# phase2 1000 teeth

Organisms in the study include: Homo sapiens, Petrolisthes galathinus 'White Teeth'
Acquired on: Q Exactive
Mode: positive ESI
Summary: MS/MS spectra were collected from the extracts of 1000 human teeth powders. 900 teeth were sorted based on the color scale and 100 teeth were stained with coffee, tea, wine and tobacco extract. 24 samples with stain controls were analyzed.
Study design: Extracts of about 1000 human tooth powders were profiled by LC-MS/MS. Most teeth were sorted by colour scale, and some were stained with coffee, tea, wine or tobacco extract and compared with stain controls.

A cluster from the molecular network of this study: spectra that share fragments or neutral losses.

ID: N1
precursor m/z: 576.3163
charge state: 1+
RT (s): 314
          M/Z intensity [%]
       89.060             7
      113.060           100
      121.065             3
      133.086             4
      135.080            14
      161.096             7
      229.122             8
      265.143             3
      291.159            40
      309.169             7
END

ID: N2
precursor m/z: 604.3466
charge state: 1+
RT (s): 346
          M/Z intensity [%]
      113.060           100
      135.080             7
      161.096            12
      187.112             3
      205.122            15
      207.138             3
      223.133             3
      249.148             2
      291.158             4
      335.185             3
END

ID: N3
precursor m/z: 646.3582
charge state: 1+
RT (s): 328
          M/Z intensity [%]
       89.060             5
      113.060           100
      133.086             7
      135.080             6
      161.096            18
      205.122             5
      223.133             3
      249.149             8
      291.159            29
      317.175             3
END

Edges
N2 to N3: +42.012, +C2H2O
N1 to N3: +70.042, +C4H6O

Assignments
N3: Fragments: 291.159 C17H23O4+, 161.096 C11H13O+, 135.080 C9H11O+, 113.060 C6H9O2+. C35H48O10, [M+NH4]+: c1cc(OCCOCCOCCOC(=O)C(=C)C)ccc1C(C)(C)c1ccc(OCCOCCOCCOC(=O)C(=C)C)cc1 or an isomer (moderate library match).
N2: Propagated from N3 (-C2H2O): C33H46O9 as [M+NH4]+.
N1: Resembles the [M+NH4]+ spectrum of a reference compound (C=C(C)C(=O)OCCOCCOCCOc1ccc(C(C)(C)c2ccc(OCCOCCOCCOC(=O)C(=C)C)cc2)cc1, m/z 646.3586); the precursor differs by -C4H6O. That gives C31H42O9 ([M+NH4]+). The link is tentative.
